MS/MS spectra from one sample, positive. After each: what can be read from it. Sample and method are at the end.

{"title": "F1", "pepmass": 391.2843, "charge": "1+", "mz": [107.0853, 119.0844, 121.1012, 133.1001, 135.1153, 145.1004, 147.1161, 159.1162, 161.1314, 185.1319, 187.1473, 199.1468, 201.1632, 213.1621, 215.1796, 309.2567, 319.2428, 327.2671, 337.2527, 355.2619, 356.2710, 373.2756], "rel_int": [247, 405, 274, 282, 257, 359, 665, 470, 751, 309, 303, 450, 476, 326, 639, 948, 228, 912, 639, 999, 348, 244], "label": ["C8H11+", "C9H11+", "C9H13+", "C10H13+", "", "C11H13+", "C11H15+", "C12H15+", "C12H17+", "C14H17+", "C14H19+", "C15H19+", "C15H21+", "", "C16H23+", "C23H33+ loss of CH6O4", "", "C23H35O+ loss of CH2O2 + H2O", "C24H33O+ loss of 3 H2O", "C24H35O2+ loss of 2 H2O", "C24H36O2+•", ""]}
Result: Putatively 12-Ketolithocholic acid (C24H38O4, [M+H]+): CC(CCC(=O)O)C1CCC2C3CCC4CC(O)CCC4(C)C3CC(=O)C12C. tR 5.4 min.

{"title": "F2", "pepmass": 359.2944, "charge": "1+", "mz": [81.0693, 93.0704, 95.0854, 107.0854, 109.1008, 121.1010, 123.1164, 133.1004, 135.1165, 145.1010, 147.1165, 149.1323, 161.1322, 163.1474, 167.1066, 177.1274, 177.1626, 189.1634, 195.1374, 209.1545, 249.1853, 359.2934], "rel_int": [176, 281, 464, 592, 523, 593, 150, 290, 999, 151, 235, 939, 188, 477, 147, 175, 207, 234, 291, 146, 179, 414], "label": ["C6H9+", "C7H9+", "C7H11+", "C8H11+", "C8H13+", "C9H13+", "C9H15+", "C10H13+", "C10H15+", "C11H13+", "C11H15+", "C11H17+", "C12H17+", "C12H19+", "C10H15O2+", "C12H17O+", "C13H21+", "C14H21+", "C12H19O2+", "", "", "C24H39O2+ (precursor)"]}
Result: Ion formula C24H39O2+; adduct and structure open. (p = 1.00). tR 6.8 min.

{"title": "F3", "pepmass": 281.1496, "charge": "1+", "mz": [70.0643, 72.0822, 84.0812, 86.0971, 91.0533, 92.0571, 116.0703, 119.0490, 120.0502, 120.0807, 122.0621, 123.0428, 129.1025, 136.0751, 137.0789, 147.0418, 149.0240, 165.0549], "rel_int": [28, 56, 81, 33, 150, 23, 34, 186, 54, 57, 22, 48, 50, 999, 42, 30, 29, 71], "label": ["C4H8N+", "", "", "C5H12N+", "C7H7+", "", "C5H10NO2+", "C8H7O+", "", "", "", "", "", "C8H10NO+", "", "", "", "C9H9O3+"]}
Result: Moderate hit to Tyrosyl-Valine, CC(C)C(NC(=O)C(N)Cc1ccc(O)cc1)C(=O)O; C14H20N2O4 as [M+H]+. The formula is firmer than the structure. tR 0.6 min.

{"title": "F4", "pepmass": 191.1033, "charge": "1+", "mz": [80.0249, 95.0606, 107.0356, 108.0409, 109.0503, 120.0574, 122.0704, 132.0537, 133.0372, 134.0451, 135.0439, 136.0628, 148.0630, 149.0829, 150.0649, 151.0714, 152.0573, 157.0483, 164.0925, 174.0766, 175.0725, 191.1028], "rel_int": [39, 90, 118, 80, 269, 39, 40, 48, 60, 999, 99, 44, 47, 233, 841, 106, 41, 40, 110, 565, 179, 609], "label": ["", "C5H7N2+ loss of C3H4N4", "C4H3N4+ loss of C4H8N2", "", "C4H5N4+ loss of C4H6N2", "", "C6H8N3+ loss of C2H3N3", "", "", "C5H4N5+ loss of C3H7N", "", "", "", "", "", "", "", "", "C7H10N5+ loss of HCN", "C8H8N5+ loss of NH3", "C7H7N6+ loss of CH4", "C8H11N6+ (precursor)"]}
Result: Likely formula C8H10N6 ([M+H]+, ion C8H11N6+). (p = 0.99). tR 2.4 min.
Possible structures for C8H10N6 [M+H]+ (probability): 6-N-cyclopropyl-7H-purine-2,6-diamine, Nc1nc(NC2CC2)c2[nH]cnc2n1, p=0.47 | not listed, p=0.53

{"title": "F5", "pepmass": 205.0967, "charge": "1+", "mz": [80.0468, 91.0549, 115.0540, 116.0620, 117.0579, 118.0646, 119.0681, 130.0654, 131.0690, 132.0807, 133.0784, 142.0646, 143.0726, 144.0799, 145.0910, 146.0593, 147.0640, 159.0915, 160.0756, 170.0594, 171.0613, 188.0699], "rel_int": [28, 77, 198, 54, 180, 999, 52, 74, 25, 302, 26, 151, 415, 391, 34, 959, 82, 162, 25, 181, 25, 157], "label": ["", "C7H7+", "C9H7+ loss of C2H6N2O2", "", "C8H7N+•", "C8H8N+ (*c1c[nH]c2ccccc12)", "", "C9H8N+ indolylmethyl (quinolinium)", "", "C9H10N+ (*Cc1c[nH]c2ccccc12)", "", "C10H8N+ loss of CH5NO2", "C10H9N+•", "C10H10N+ loss of CH3NO2", "", "C9H8NO+ loss of C2H5NO", "", "C10H11N2+ tryptophan immonium", "", "C11H8NO+ loss of H2O + NH3", "", "C11H10NO2+ loss of NH3"]}
Result: Tryptophan, C11H12N2O2, [M+H]+, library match (level 2). SMILES C(c1c[nH]c2ccccc12)C(N)C(=O)O. tR 0.8 min.

{"title": "F6", "pepmass": 152.0562, "charge": "1+", "mz": [80.0254, 82.0401, 93.0085, 107.0341, 110.0345, 134.0469, 135.0297, 136.0308, 152.0560], "rel_int": [24, 29, 27, 54, 206, 28, 999, 77, 185], "label": ["", "", "", "", "C4H4N3O+ loss of CH2N2", "", "C5H3N4O+ loss of NH3", "", "C5H6N5O+ (precursor)"]}
Result: [M+H]+ of guanine (C5H5N5O); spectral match. Nc1nc(=O)c2[nH]cnc2[nH]1 The isomer Isoguanine (Nc1nc(=O)[nH]c2nc[nH]c12) fits about as well. tR 0.3 min.

{"title": "F7", "pepmass": 420.1373, "charge": "1+", "mz": [127.0347, 128.0391, 249.0865, 277.0817, 278.0845, 279.0886, 295.0918, 296.0951, 377.1300, 420.1361], "rel_int": [532, 39, 50, 999, 150, 20, 687, 127, 84, 347], "label": ["", "", "", "", "", "", "C19H13F2O+", "", "C19H19F2N2O4+ loss of HNCO", "C20H20F2N3O5+ (precursor)"]}
Result: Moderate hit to Dolutegravir, c1cc(F)cc(F)c1CNC(=O)c1cn2c(c(O)c1=O)C(=O)N1C(C)CCOC1C2; C20H19F2N3O5 as [M+H]+. The formula is firmer than the structure. tR 4.6 min.

{"title": "F8", "pepmass": 316.2227, "charge": "1+", "mz": [86.0964, 87.0994, 110.0712, 112.0864, 120.0786, 129.1011, 132.1020, 157.1333, 158.1365, 185.1268, 191.1034, 199.1798, 245.1829], "rel_int": [999, 32, 69, 23, 29, 56, 73, 804, 40, 47, 104, 22, 53], "label": ["C5H12N+", "", "C5H8N3+", "", "", "C6H13N2O+", "C6H14NO2+", "C8H17N2O+", "", "", "", "", ""]}
Result: Likely formula C15H29N3O4 ([M+H]+, ion C15H30N3O4+). (p = 0.98). tR 2.9 min.
Possible structures for C15H29N3O4 [M+H]+ (probability): Ala-Ile-Ile, CCC(C)C(NC(=O)C(NC(=O)C(C)N)C(C)CC)C(=O)O, p=0.08 | Ala-Ile-Leu, CCC(C)C(NC(=O)C(C)N)C(=O)NC(CC(C)C)C(=O)O, p=0.06 | Ala-Leu-Ile, CCC(C)C(NC(=O)C(CC(C)C)NC(=O)C(C)N)C(=O)O, p=0.05 | Ala-Leu-Leu, CC(C)CC(NC(=O)C(CC(C)C)NC(=O)C(C)N)C(=O)O, p=0.03 | not listed, p=0.78

{"title": "F9", "pepmass": 753.6035, "charge": "1+", "mz": [135.1162, 149.1318, 163.1482, 169.1219, 177.1635, 181.1223, 191.1790, 195.1374, 205.1580, 209.1528, 223.1686, 235.1689, 245.2267, 249.1842, 263.2003, 277.2158, 323.2735, 341.2833, 342.2879, 359.2944, 360.2969, 361.3018], "rel_int": [75, 118, 88, 36, 66, 40, 33, 106, 34, 57, 35, 43, 47, 87, 88, 43, 104, 178, 48, 999, 275, 37], "label": ["C10H15+", "C11H17+", "C12H19+", "", "C13H21+", "C11H17O2+", "", "C12H19O2+", "", "C13H21O2+", "", "C15H23O2+", "C18H29+", "C16H25O2+", "C17H27O2+", "C18H29O2+", "C24H35+", "C24H37O+", "", "C24H39O2+", "", ""]}
Result: Ion formula C48H81O6+; adduct and structure open. Likely class: Steroids and steroid derivatives. (p = 1.00). tR 6.8 min.

{"title": "F10", "pepmass": 391.2844, "charge": "1+", "mz": [109.1001, 119.0858, 121.1008, 133.1009, 145.1001, 147.1162, 149.1329, 159.1163, 161.1310, 163.1465, 185.1348, 199.1475, 201.1653, 213.1632, 215.1784, 227.1757, 309.2575, 310.2603, 319.2436, 337.2502, 355.2649, 356.2657], "rel_int": [137, 144, 146, 146, 814, 191, 386, 213, 137, 125, 135, 394, 284, 309, 210, 153, 999, 286, 146, 213, 590, 203], "label": ["C8H13+", "C9H11+", "C9H13+", "C10H13+", "C11H13+", "C11H15+", "C11H17+", "C12H15+", "", "", "", "C15H19+", "", "C16H21+", "C16H23+", "", "C23H33+ loss of CH6O4", "", "", "", "", ""]}
Result: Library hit: 12-Ketolithocholic acid; C24H38O4; [M+H]+; CC(CCC(=O)O)C1CCC2C3CCC4CC(O)CCC4(C)C3CC(=O)C12C. tR 5.6 min.

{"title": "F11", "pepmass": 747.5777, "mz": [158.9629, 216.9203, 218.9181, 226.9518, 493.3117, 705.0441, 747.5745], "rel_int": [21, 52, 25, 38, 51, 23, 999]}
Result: Unknown. tR 10.7 min.

{"title": "F12", "pepmass": 270.3153, "charge": "1+", "mz": [102.1282, 186.2216, 187.2238, 270.3154], "rel_int": [71, 430, 54, 999], "label": ["C6H16N+", "C12H28N+ loss of C6H12", "", "C18H40N+ (precursor)"]}
Result: Ion formula C18H40N+; adduct and structure open. (p = 1.00). tR 11.2 min.

{"title": "F13", "pepmass": 543.4373, "charge": "1+", "mz": [90.0548, 91.0580, 95.0854, 109.1008, 183.1740, 184.1775, 254.2111, 272.2216, 273.2250], "rel_int": [894, 37, 33, 34, 140, 21, 22, 999, 185], "label": ["C3H8NO2+", "", "", "", "C12H23O+", "", "", "C15H30NO3+", ""]}
Result: Ion formula C30H59N2O6+; adduct and structure open. (p = 0.99). tR 6.2 min.

{"title": "F14", "pepmass": 270.3151, "charge": "1+", "mz": [88.0742, 102.0907, 102.1252, 184.2056, 186.2204, 254.2482, 270.3152], "rel_int": [25, 24, 36, 38, 434, 27, 999], "label": ["", "", "", "C12H26N+ loss of C6H14", "C12H28N+ loss of C6H12", "", "C18H40N+ (precursor)"]}
Result: Ion formula C18H40N+; adduct and structure open. (p = 1.00). tR 10.6 min.

{"title": "F15", "pepmass": 496.3401, "charge": "1+", "mz": [104.1071, 105.1089, 124.9992, 184.0727, 185.0757, 258.1086, 313.2751, 478.3347, 496.3389], "rel_int": [195, 25, 59, 999, 97, 41, 37, 53, 126], "label": ["C5H14NO+", "", "C2H6O4P+", "C5H15NO4P+", "", "C8H21NO6P+", "", "", "C24H51NO7P+ (precursor)"]}
Result: [M+H]+ of LPC 16:0, C24H50NO7P (rule-based lipid annotation). tR 6.5 min.

{"title": "F16", "pepmass": 287.1615, "charge": "1+", "mz": [79.0546, 134.0459, 149.0823, 150.0647, 174.0770, 191.1034, 192.1061, 287.1606], "rel_int": [28, 37, 27, 143, 126, 999, 88, 38], "label": ["", "C5H4N5+", "C7H9N4+", "", "C8H8N5+", "C8H11N6+ (*n1cnc2c(NC3CC3)nc(N)nc21)", "", "C14H19N6O+ (precursor)"]}
Result: C14H18N6O, seen as [M+H]+. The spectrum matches abacavir, n1c(N)nc2c(ncn2C2C=CC(CO)C2)c1NC1CC1 (MSI level 2). tR 2.3 min.

{"title": "F17", "pepmass": 231.1131, "charge": "1+", "mz": [118.0634, 130.0659, 131.0686, 143.0728, 144.0807, 146.0592, 154.0642, 155.0731, 156.0800, 157.0838, 158.0955, 159.0999, 168.0804, 169.0803, 170.0609, 172.0740, 175.0406, 187.0414, 188.0714, 229.0819], "rel_int": [68, 130, 53, 365, 144, 88, 151, 71, 110, 64, 999, 85, 378, 58, 64, 51, 56, 52, 55, 45], "label": ["", "", "", "C10H9N+•", "C10H10N+ loss of C3H5NO2", "C9H8NO+ loss of C4H7NO", "C11H8N+ loss of C2H7NO2", "", "C11H10N+ loss of C2H5NO2", "", "C11H12N+ loss of C2H3NO2", "", "C12H10N+ loss of CH5NO2", "", "", "", "", "", "", ""]}
Result: [M+H]+, C13H14N2O2, CC1NC(C(=O)O)Cc2c1[nH]c1ccccc21, Tetrahydroharman-3-carboxylic acid [level 2] No standard was run, so an isomer is possible. tR 1.6 min.

{"title": "F18", "pepmass": 200.2362, "charge": "1+", "mz": [113.9855, 116.1424, 117.1459, 200.2364], "rel_int": [8, 160, 11, 999], "label": ["", "C7H18N+ loss of C6H12", "", "C13H30N+ (precursor)"]}
Result: Ion formula C13H30N+; adduct and structure open. (p = 0.98). tR 4.5 min.

{"title": "F19", "pepmass": 475.2978, "charge": "1+", "mz": [128.9546, 251.0471, 252.0526, 253.0497, 307.1097, 308.1123, 363.1719, 364.1744, 419.2365, 475.3033], "rel_int": [60, 872, 110, 32, 906, 144, 999, 190, 81, 63], "label": ["", "C12H12O4P+", "", "", "C16H20O4P+", "", "C20H28O4P+", "", "", ""]}
Result: Likely formula C28H43O4P ([M+H]+, ion C28H44O4P+). (p = 0.90). tR 7.8 min.
Possible structures for C28H43O4P [M+H]+ (probability): bis(2,4-ditert-butylphenyl) hydrogen phosphate, CC(C)(C)c1ccc(OP(=O)(O)Oc2ccc(C(C)(C)C)cc2C(C)(C)C)c(C(C)(C)C)c1, p=0.30 | bis(2,6-ditert-butylphenyl) hydrogen phosphate, CC(C)(C)c1cccc(C(C)(C)C)c1OP(=O)(O)Oc1c(C(C)(C)C)cccc1C(C)(C)C, p=0.07 | CC(C)(C)CC(C)(C)c1ccc(OP(=O)(O)Oc2ccc(C(C)(C)CC(C)(C)C)cc2)cc1, p=0.04 | bis(3,5-ditert-butylphenyl) hydrogen phosphate, CC(C)(C)c1cc(OP(=O)(O)Oc2cc(C(C)(C)C)cc(C(C)(C)C)c2)cc(C(C)(C)C)c1, p=0.03 | not listed, p=0.56

{"title": "F20", "pepmass": 270.3156, "charge": "1+", "mz": [100.1121, 102.1287, 186.2217, 187.2191, 270.3152], "rel_int": [42, 50, 289, 51, 999], "label": ["C6H14N+", "", "C12H28N+ loss of C6H12", "", "C18H40N+ (precursor)"]}
Result: Ion formula C18H40N+; adduct and structure open. Likely class: Organonitrogen compounds. (p = 1.00). tR 10.1 min.

{"title": "F21", "pepmass": 287.1618, "charge": "1+", "mz": [79.0539, 84.0822, 86.0956, 129.1045, 134.0446, 149.0799, 150.0651, 164.0935, 174.0782, 175.0767, 191.1032, 192.1052, 287.1617], "rel_int": [32, 26, 21, 24, 47, 23, 121, 25, 100, 21, 999, 97, 51], "label": ["", "", "", "", "", "", "C7H8N3O+", "", "C10H10N2O+•", "", "C8H11N6+ (*n1cnc2c(NC3CC3)nc(N)nc21)", "", "C14H19N6O+ (precursor)"]}
Result: Putatively abacavir (C14H18N6O, [M+H]+): Nc1nc(NC2CC2)c2ncn(C3C=CC(CO)C3)c2n1. tR 2.3 min.

{"title": "F22", "pepmass": 272.2218, "charge": "1+", "mz": [67.0544, 71.0858, 81.0697, 83.0857, 85.1009, 90.0549, 91.0573, 95.0853, 109.1007, 123.1160, 183.1734], "rel_int": [32, 55, 74, 22, 50, 999, 25, 262, 109, 27, 23], "label": ["", "", "C6H9+", "C6H11+", "C6H13+", "C3H8NO2+", "", "C7H11+", "C8H13+", "C9H15+", "C12H23O+ loss of C3H7NO2"]}
Result: [M+H]+ of C15H29NO3; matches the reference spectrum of CCCCCCCCCCCC(=O)NC(C)C(=O)O. Could also be N-Dodecanoyl-N-methylglycine. tR 6.2 min.

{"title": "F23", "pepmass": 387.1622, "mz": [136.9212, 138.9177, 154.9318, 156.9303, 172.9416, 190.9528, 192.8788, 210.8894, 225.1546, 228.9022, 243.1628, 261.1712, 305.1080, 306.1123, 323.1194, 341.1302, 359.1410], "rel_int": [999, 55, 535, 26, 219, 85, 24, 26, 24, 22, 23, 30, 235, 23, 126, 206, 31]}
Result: No annotation. tR 5.8 min.

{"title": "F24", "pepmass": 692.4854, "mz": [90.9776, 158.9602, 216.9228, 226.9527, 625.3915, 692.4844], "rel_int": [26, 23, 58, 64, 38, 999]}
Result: Unknown. tR 11.9 min.

{"title": "F25", "pepmass": 454.2931, "charge": "1+", "mz": [98.9833, 124.0160, 155.0096, 216.0679, 239.2402, 282.2782, 283.2791, 313.2733, 314.2762], "rel_int": [57, 42, 94, 46, 109, 163, 83, 999, 154], "label": ["H4O4P+", "C2H7NO3P+", "C3H8O5P+", "", "", "C18H36NO+", "", "C19H37O3+", ""]}
Result: Level 3: LPE 16:0 | C21H44NO7P | [M+H]+. Branching and the place of the chain on the backbone are not determined. tR 6.4 min.

{"title": "F26", "pepmass": 270.3151, "charge": "1+", "mz": [74.0975, 100.0760, 102.1280, 184.2078, 186.2207, 230.1429, 231.1280, 270.3146], "rel_int": [25, 32, 61, 33, 534, 76, 31, 999], "label": ["", "", "C6H16N+", "", "C12H28N+ loss of C6H12", "", "", "C18H40N+ (precursor)"]}
Result: Ion formula C18H40N+; adduct and structure open. (p = 1.00). tR 12.1 min.

{"title": "F27", "pepmass": 270.3153, "charge": "1+", "mz": [85.1020, 102.1269, 114.1253, 158.1917, 184.2041, 186.2210, 187.2241, 270.3150], "rel_int": [46, 43, 13, 20, 40, 653, 100, 999], "label": ["", "C6H16N+", "", "", "", "C12H28N+ loss of C6H12", "", "C18H40N+ (precursor)"]}
Result: Ion formula C18H40N+; adduct and structure open. Likely class: Organonitrogen compounds. (p = 1.00). tR 5.8 min.

{"title": "F28", "pepmass": 441.3726, "charge": "1+", "mz": [95.0850, 107.0852, 109.1005, 119.0854, 121.1009, 123.1159, 133.1009, 135.1159, 147.1160, 149.1322, 159.1157, 161.1317, 163.1480, 175.1481, 177.1631, 189.1635, 201.1630, 203.1788, 215.1784, 229.1948, 247.2050, 423.3619], "rel_int": [806, 596, 544, 420, 687, 337, 559, 642, 574, 556, 429, 846, 999, 615, 351, 445, 508, 834, 595, 734, 320, 456], "label": ["C7H11+", "C8H11+", "C8H13+", "C9H11+", "C9H13+", "C9H15+", "C10H13+", "C10H15+", "C11H15+", "C11H17+", "C12H15+", "C12H17+", "C12H19+", "C13H19+", "C13H21+", "C14H21+", "C15H21+", "C15H23+", "C16H23+", "C17H25+", "C17H27O+", "C30H47O+ loss of H2O"]}
Result: C30H48O2, seen as [M+H]+. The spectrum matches Soyaspongenol C, C12CCC3(C)C(CC=C4C5CC(C)(C)C=CC5(C)CCC43C)C1(C)CCC(O)C2(C)CO (MSI level 2). tR 7.3 min.

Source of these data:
Organism or sample type: Homo sapiens
Mass spectrometer: maXis
Study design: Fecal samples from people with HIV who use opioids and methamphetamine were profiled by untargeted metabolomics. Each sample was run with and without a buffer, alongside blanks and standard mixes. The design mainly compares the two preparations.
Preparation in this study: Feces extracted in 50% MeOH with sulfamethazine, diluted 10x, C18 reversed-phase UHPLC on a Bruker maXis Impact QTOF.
Method: C18 RP-UHPLC, Bruker maXis Impact
Treatment: no buffer
Extract: 50% methanol
Material: feces
Clinical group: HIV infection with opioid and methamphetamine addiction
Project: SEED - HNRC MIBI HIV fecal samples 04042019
Keywords: CMI, SEED, HIV, fecal, Human
